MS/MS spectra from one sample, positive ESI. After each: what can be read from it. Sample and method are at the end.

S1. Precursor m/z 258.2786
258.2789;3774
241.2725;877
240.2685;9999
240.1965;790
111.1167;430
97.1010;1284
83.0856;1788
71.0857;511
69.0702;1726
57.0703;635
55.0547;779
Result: C16H36NO+; most likely C16H35NO as [M+H]+. No structure assigned. Retention 284 s.
Candidates for C16H35NO [M+H]+, with the chance of each: 1-aminohexadecan-2-ol, CCCCCCCCCCCCCCC(O)CN 0.22 | CCCCCCCCCCCCC(O)CCCN (in silico) 0.03 | not listed 0.75
Annotated peaks: 258.2789 C16H36NO+ precursor | 240.2685 C16H34N+ loss of H2O | 111.1167 C8H15+ | 97.1010 C7H13+ | 83.0856 C6H11+ | 71.0857 C5H11+ | 69.0702 C5H9+ | 57.0703 C4H9+ | 55.0547 C4H7+

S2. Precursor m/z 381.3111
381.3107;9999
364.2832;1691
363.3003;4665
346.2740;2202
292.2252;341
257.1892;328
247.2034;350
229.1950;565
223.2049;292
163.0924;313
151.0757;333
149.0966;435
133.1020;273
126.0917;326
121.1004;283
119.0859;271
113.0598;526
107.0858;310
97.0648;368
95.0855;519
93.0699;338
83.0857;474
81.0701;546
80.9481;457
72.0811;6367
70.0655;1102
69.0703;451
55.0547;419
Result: Ion formula C22H41N2O3+; adduct and structure open. Retention 285 s.
Annotated peaks: 381.3107 C22H41N2O3+ precursor | 364.2832 C22H38NO3+ loss of NH3 | 363.3003 C22H39N2O2+ loss of H2O | 346.2740 C22H36NO2+ loss of H2O + NH3 | 223.2049 C15H27O+ | 151.0757 C9H11O2+ | 149.0966 C10H13O+ | 133.1020 C10H13+ | 126.0917 C7H12NO+ | 121.1004 C9H13+ | 119.0859 C9H11+ | 113.0598 C6H9O2+ | 107.0858 C8H11+ | 97.0648 C6H9O+ | 95.0855 C7H11+ | 93.0699 C7H9+ | 83.0857 C6H11+ | 81.0701 C6H9+ | 72.0811 C4H10N+ | 70.0655 C4H8N+ | 69.0703 C5H9+ | 55.0547 C4H7+

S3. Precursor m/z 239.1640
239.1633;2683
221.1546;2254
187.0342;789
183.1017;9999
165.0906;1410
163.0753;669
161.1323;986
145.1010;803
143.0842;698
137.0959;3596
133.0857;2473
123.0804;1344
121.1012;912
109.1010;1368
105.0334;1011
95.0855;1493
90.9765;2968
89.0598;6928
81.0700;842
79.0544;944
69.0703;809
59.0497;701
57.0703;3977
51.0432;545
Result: Ion formula C14H23O3+; adduct and structure open. Retention 285 s.
Annotated peaks: 239.1633 C14H23O3+ precursor | 221.1546 C14H21O2+ loss of H2O | 183.1017 C10H15O3+ loss of C4H8 | 165.0906 C10H13O2+ loss of C4H10O | 161.1323 C12H17+ loss of C2H6O3 | 145.1010 C11H13+ loss of C3H10O3 | 137.0959 C9H13O+ | 123.0804 C8H11O+ | 121.1012 C9H13+ | 109.1010 C8H13+ | 105.0334 C7H5O+ | 95.0855 C7H11+ | 81.0700 C6H9+ | 79.0544 C6H7+ | 69.0703 C5H9+ | 59.0497 C3H7O+ | 57.0703 C4H9+

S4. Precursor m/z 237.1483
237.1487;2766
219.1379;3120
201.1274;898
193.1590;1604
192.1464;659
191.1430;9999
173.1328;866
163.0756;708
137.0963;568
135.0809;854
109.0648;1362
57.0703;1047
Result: C14H21O3+; most likely C14H20O3 as [M+H]+. No structure assigned. Retention 287 s.
Annotated peaks: 237.1487 C14H21O3+ precursor | 219.1379 C14H19O2+ loss of H2O | 201.1274 C14H17O+ loss of 2 H2O | 193.1590 C13H21O+ loss of CO2 | 191.1430 C13H19O+ loss of CH2O2 | 173.1328 C13H17+ loss of CH2O2 + H2O | 163.0756 C10H11O2+ loss of C4H10O | 137.0963 C9H13O+ | 135.0809 C9H11O+ | 109.0648 C7H9O+ | 57.0703 C4H9+

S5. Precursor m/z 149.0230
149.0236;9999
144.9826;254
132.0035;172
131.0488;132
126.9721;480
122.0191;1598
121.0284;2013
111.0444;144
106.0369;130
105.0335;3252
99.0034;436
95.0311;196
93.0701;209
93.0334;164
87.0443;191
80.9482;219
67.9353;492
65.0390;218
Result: Ion formula C8H5O3+; adduct and structure open. Retention 289 s.
Annotated peaks: 149.0236 C8H5O3+ precursor | 121.0284 C7H5O2+ loss of CO | 105.0335 C7H5O+ loss of CO2 | 93.0334 C6H5O+ loss of C2O2 | 65.0390 C5H5+ loss of C3O3

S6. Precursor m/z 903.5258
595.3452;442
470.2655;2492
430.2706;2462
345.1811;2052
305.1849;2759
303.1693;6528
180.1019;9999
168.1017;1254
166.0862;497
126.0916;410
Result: Unassigned. Retention 291 s.

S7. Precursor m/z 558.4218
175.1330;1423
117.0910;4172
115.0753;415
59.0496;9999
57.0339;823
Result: Best structure, with high confidence: PPG (9), CC(O)COC(C)COC(C)COC(C)COC(C)COC(C)COC(C)COC(C)COC(C)CO (C27H56O10, [M+NH4]+). Retention 294 s.
Candidates for C27H56O10 [M+NH4]+, with the chance of each: PPG (9), CC(O)COC(C)COC(C)COC(C)COC(C)COC(C)COC(C)COC(C)COC(C)CO 0.97 | not listed 0.03
Annotated peaks: 175.1330 C9H19O3+ | 117.0910 C6H13O2+ | 115.0753 C6H11O2+ | 59.0496 C3H7O+ | 57.0339 C3H5O+

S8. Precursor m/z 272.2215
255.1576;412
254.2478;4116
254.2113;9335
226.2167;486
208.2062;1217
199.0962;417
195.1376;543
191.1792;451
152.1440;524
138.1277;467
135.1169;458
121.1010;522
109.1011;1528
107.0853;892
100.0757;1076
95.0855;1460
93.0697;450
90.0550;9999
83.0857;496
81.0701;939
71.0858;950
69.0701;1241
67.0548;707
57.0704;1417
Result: C15H30NO3+; most likely C15H29NO3 as [M+H]+. No structure assigned. Retention 304 s.
Annotated peaks: 254.2113 C15H28NO2+ loss of H2O | 226.2167 C14H28NO+ loss of CH2O2 | 208.2062 C14H26N+ loss of CH2O2 + H2O | 195.1376 C12H19O2+ loss of C3H11NO | 191.1792 C14H23+ loss of CH7NO3 | 152.1440 C10H18N+ | 138.1277 C9H16N+ | 135.1169 C10H15+ | 121.1010 C9H13+ | 109.1011 C8H13+ | 107.0853 C8H11+ | 100.0757 C5H10NO+ | 95.0855 C7H11+ | 93.0697 C7H9+ | 90.0550 C3H8NO2+ | 83.0857 C6H11+ | 81.0701 C6H9+ | 71.0858 C5H11+ | 69.0701 C5H9+ | 67.0548 C5H7+ | 57.0704 C4H9+

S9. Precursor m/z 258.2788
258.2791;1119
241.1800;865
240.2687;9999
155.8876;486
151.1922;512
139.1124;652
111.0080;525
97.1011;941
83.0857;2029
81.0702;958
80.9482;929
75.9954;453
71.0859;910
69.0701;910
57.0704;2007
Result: C16H36NO+; most likely C16H35NO as [M+H]+. No structure assigned. Retention 306 s.
Candidates for C16H35NO [M+H]+, with the chance of each: 1-aminohexadecan-2-ol, CCCCCCCCCCCCCCC(O)CN 0.22 | CCCCCCCCCCCCC(O)CCCN (in silico) 0.03 | not listed 0.75
Annotated peaks: 258.2791 C16H36NO+ precursor | 240.2687 C16H34N+ loss of H2O | 97.1011 C7H13+ | 83.0857 C6H11+ | 81.0702 C6H9+ | 71.0859 C5H11+ | 69.0701 C5H9+ | 57.0704 C4H9+

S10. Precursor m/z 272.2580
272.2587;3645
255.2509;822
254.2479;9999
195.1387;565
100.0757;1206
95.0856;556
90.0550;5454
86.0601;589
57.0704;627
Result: C16H34NO2+; most likely C16H33NO2 as [M+H]+. No structure assigned. Retention 306 s.
Candidates for C16H33NO2 [M+H]+, with the chance of each: CCCCCCCCCCCCN1CCOC(O)C1 (in silico) 0.11 | not listed 0.89
Annotated peaks: 272.2587 C16H34NO2+ precursor | 254.2479 C16H32NO+ loss of H2O | 100.0757 C5H10NO+ | 95.0856 C7H11+ | 90.0550 C3H8NO2+ | 86.0601 C4H8NO+ | 57.0704 C4H9+

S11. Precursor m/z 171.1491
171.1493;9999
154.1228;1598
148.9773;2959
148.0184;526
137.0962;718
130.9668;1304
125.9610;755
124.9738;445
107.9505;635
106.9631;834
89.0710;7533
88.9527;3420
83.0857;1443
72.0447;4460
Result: Ion formula C9H19N2O+; adduct and structure open. Retention 318 s.
Candidates for C9H18N2O [M+H]+, with the chance of each: 3-Cyclohexyl-1,1-dimethylurea, CN(C)C(=O)NC1CCCCC1 0.37 | not listed 0.63
Annotated peaks: 171.1493 C9H19N2O+ precursor | 154.1228 C9H16NO+ loss of NH3 | 89.0710 C3H9N2O+ loss of C6H10 | 83.0857 C6H11+ loss of C3H8N2O | 72.0447 C3H6NO+ loss of C6H13N

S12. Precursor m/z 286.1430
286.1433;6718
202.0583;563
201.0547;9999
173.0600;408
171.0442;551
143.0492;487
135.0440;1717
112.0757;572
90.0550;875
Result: Level 2: Piperine | C17H19NO3 | [M+H]+ | O=C(C=CC=Cc1ccc2c(c1)OCO2)N1CCCCC1 A positional isomer or stereoisomer could give the same spectrum. Retention 318 s.
Annotated peaks: 286.1433 C17H20NO3+ precursor | 201.0547 C12H9O3+ (piece *C(=O)C=CC=Cc1ccc2c(c1)OCO2) | 173.0600 C11H9O2+ (piece *C=CC=Cc1ccc2c(c1)OCO2) | 171.0442 C11H7O2+ | 143.0492 C10H7O+ | 135.0440 C8H7O2+ | 112.0757 C6H10NO+ (piece *C(=O)N1CCCCC1)

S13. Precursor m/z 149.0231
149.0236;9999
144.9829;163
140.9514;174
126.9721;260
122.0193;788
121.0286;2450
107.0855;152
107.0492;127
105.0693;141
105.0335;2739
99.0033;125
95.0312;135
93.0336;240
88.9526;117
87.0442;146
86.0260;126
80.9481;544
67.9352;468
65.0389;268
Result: Ion formula C8H5O3+; adduct and structure open. Possibly formed in the source. Retention 322 s.
Annotated peaks: 149.0236 C8H5O3+ precursor | 121.0286 C7H5O2+ loss of CO | 105.0335 C7H5O+ loss of CO2 | 93.0336 C6H5O+ loss of C2O2 | 65.0389 C5H5+ loss of C3O3

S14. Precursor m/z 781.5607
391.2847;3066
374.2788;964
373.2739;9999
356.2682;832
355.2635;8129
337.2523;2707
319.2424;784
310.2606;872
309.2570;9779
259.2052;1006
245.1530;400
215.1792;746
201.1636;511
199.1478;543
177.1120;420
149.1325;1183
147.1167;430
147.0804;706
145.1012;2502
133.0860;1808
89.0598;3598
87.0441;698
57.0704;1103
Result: Ion formula C48H77O8+; adduct and structure open. Retention 326 s.
Annotated peaks: 391.2847 C24H39O4+ | 373.2739 C24H37O3+ | 355.2635 C24H35O2+ | 337.2523 C24H33O+ | 319.2424 C24H31+ | 309.2570 C23H33+ | 259.2052 C18H27O+ | 245.1530 C16H21O2+ | 215.1792 C16H23+ | 201.1636 C15H21+ | 199.1478 C15H19+ | 149.1325 C11H17+ | 147.1167 C11H15+ | 147.0804 C10H11O+ | 145.1012 C11H13+ | 87.0441 C4H7O2+ | 57.0704 C4H9+

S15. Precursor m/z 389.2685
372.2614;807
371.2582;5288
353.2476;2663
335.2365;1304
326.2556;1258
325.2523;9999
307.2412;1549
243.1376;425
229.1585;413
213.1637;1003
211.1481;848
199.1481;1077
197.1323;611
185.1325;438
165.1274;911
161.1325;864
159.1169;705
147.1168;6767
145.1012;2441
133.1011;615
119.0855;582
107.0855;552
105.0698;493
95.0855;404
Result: Ion formula C24H37O4+; adduct and structure open. Retention 329 s.
Annotated peaks: 371.2582 C24H35O3+ loss of H2O | 353.2476 C24H33O2+ loss of 2 H2O | 335.2365 C24H31O+ loss of 3 H2O | 325.2523 C23H33O+ loss of CH2O2 + H2O | 307.2412 C23H31+ loss of CH6O4 | 243.1376 C16H19O2+ | 229.1585 C16H21O+ | 213.1637 C16H21+ | 211.1481 C16H19+ | 199.1481 C15H19+ | 197.1323 C15H17+ | 185.1325 C14H17+ | 165.1274 C11H17O+ | 161.1325 C12H17+ | 159.1169 C12H15+ | 147.1168 C11H15+ | 145.1012 C11H13+ | 133.1011 C10H13+ | 119.0855 C9H11+ | 107.0855 C8H11+ | 105.0698 C8H9+ | 95.0855 C7H11+

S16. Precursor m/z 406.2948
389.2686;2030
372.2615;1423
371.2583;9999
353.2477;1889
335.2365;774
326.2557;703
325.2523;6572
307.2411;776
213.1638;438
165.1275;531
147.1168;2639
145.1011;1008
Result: Ion formula C24H40NO4+; adduct and structure open. Retention 330 s.
Annotated peaks: 389.2686 C24H37O4+ loss of NH3 | 371.2583 C24H35O3+ loss of H2O + NH3 | 353.2477 C24H33O2+ loss of 2 H2O + NH3 | 335.2365 C24H31O+ loss of H9NO3 | 325.2523 C23H33O+ loss of CH7NO3 | 307.2411 C23H31+ loss of CH9NO4 | 213.1638 C16H21+ | 165.1275 C11H17O+ | 147.1168 C11H15+ | 145.1011 C11H13+

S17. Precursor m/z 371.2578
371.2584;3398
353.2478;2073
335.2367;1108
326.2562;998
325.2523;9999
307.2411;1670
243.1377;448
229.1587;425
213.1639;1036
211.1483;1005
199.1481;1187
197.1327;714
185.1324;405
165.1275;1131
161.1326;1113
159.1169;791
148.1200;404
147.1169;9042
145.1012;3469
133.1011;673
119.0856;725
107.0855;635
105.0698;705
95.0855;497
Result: Ion formula C24H35O3+; adduct and structure open. Likely class: Steroids and steroid derivatives. Retention 330 s.
Annotated peaks: 371.2584 C24H35O3+ precursor | 353.2478 C24H33O2+ loss of H2O | 335.2367 C24H31O+ loss of 2 H2O | 325.2523 C23H33O+ loss of CH2O2 | 307.2411 C23H31+ loss of CH2O2 + H2O | 243.1377 C16H19O2+ | 229.1587 C16H21O+ | 213.1639 C16H21+ | 211.1483 C16H19+ | 199.1481 C15H19+ | 197.1327 C15H17+ | 185.1324 C14H17+ | 165.1275 C11H17O+ | 161.1326 C12H17+ | 159.1169 C12H15+ | 147.1169 C11H15+ | 145.1012 C11H13+ | 133.1011 C10H13+ | 119.0856 C9H11+ | 107.0855 C8H11+ | 105.0698 C8H9+ | 95.0855 C7H11+

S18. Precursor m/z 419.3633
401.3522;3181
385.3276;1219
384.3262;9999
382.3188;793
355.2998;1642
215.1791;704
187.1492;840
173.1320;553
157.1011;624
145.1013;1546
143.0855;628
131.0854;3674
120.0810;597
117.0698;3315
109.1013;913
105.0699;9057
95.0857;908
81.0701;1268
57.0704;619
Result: C26H47N2O2+; most likely C26H46N2O2 as [M+H]+. No structure assigned. Retention 333 s.
Annotated peaks: 401.3522 C26H45N2O+ loss of H2O | 384.3262 C26H42NO+ loss of H2O + NH3 | 355.2998 C25H39O+ loss of CH8N2O | 215.1791 C16H23+ | 173.1320 C13H17+ | 157.1011 C12H13+ | 145.1013 C11H13+ | 143.0855 C11H11+ | 131.0854 C10H11+ | 120.0810 C8H10N+ | 117.0698 C9H9+ | 109.1013 C8H13+ | 105.0699 C8H9+ | 95.0857 C7H11+ | 81.0701 C6H9+ | 57.0704 C4H9+

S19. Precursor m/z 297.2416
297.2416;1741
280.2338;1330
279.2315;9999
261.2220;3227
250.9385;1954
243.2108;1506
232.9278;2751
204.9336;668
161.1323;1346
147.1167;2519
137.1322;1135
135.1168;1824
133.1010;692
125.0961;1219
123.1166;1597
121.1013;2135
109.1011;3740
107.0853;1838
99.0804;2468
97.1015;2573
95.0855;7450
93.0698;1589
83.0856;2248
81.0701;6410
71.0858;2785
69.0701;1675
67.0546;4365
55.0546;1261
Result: Ion formula C18H33O3+; adduct and structure open. Retention 333 s.
Annotated peaks: 297.2416 C18H33O3+ precursor | 279.2315 C18H31O2+ loss of H2O | 261.2220 C18H29O+ loss of 2 H2O | 243.2108 C18H27+ loss of 3 H2O | 161.1323 C12H17+ | 147.1167 C11H15+ | 137.1322 C10H17+ | 135.1168 C10H15+ | 133.1010 C10H13+ | 125.0961 C8H13O+ | 123.1166 C9H15+ | 121.1013 C9H13+ | 109.1011 C8H13+ | 107.0853 C8H11+ | 99.0804 C6H11O+ | 97.1015 C7H13+ | 95.0855 C7H11+ | 93.0698 C7H9+ | 83.0856 C6H11+ | 81.0701 C6H9+ | 71.0858 C5H11+ | 69.0701 C5H9+ | 67.0546 C5H7+ | 55.0546 C4H7+

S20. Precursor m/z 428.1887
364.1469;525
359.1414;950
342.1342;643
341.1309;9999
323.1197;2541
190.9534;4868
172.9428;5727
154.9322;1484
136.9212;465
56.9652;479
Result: No confident match or formula. Retention 337 s.

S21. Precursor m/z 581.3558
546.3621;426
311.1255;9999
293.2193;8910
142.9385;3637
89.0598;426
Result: No annotation. Retention 342 s.

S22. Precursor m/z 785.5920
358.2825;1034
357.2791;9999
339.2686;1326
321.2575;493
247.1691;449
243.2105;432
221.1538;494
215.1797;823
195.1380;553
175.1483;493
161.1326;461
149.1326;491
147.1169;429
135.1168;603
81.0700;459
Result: Ion formula C48H81O8+; adduct and structure open. Likely class: Steroids and steroid derivatives. Retention 344 s.
Candidates for C24H40O4 [2M+H]+, with the chance of each: Deoxycholic acid, CC(CCC(=O)O)C1CCC2C3CCC4CC(O)CCC4(C)C3CC(O)C12C 0.30 | ChenoDeoxyCholic acid, CC(CCC(=O)O)C1CCC2C3C(O)CC4CC(O)CCC4(C)C3CCC12C 0.13 | Hyodeoxycholic acid, CC(CCC(=O)O)C1CCC2C3CC(O)C4CC(O)CCC4(C)C3CCC12C 0.05 | CC(CCC(=O)O)C1CCC2C3CCC4CC(O)CCC4(C)C3C(O)CC12C 0.04 | 1beta,3alpha-Dihydroxy-5beta-cholan-24-oic Acid, CC(CCC(=O)O)C1CCC2C3CCC4CC(O)CC(O)C4(C)C3CCC12C 0.03 | not listed 0.45
Annotated peaks: 357.2791 C24H37O2+ | 339.2686 C24H35O+ | 321.2575 C24H33+ | 247.1691 C16H23O2+ | 243.2105 C18H27+ | 221.1538 C14H21O2+ | 215.1797 C16H23+ | 195.1380 C12H19O2+ | 175.1483 C13H19+ | 161.1326 C12H17+ | 149.1326 C11H17+ | 147.1169 C11H15+ | 135.1168 C10H15+ | 81.0700 C6H9+

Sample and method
Source: Homo sapiens
Mass spectrometer: Q Exactive
Treatment: stored in buffer
Material: stool
Method: C18 RP UHPLC positive, Q Exactive
Study: Neurogerm Core buffer-stored samples.
MassIVE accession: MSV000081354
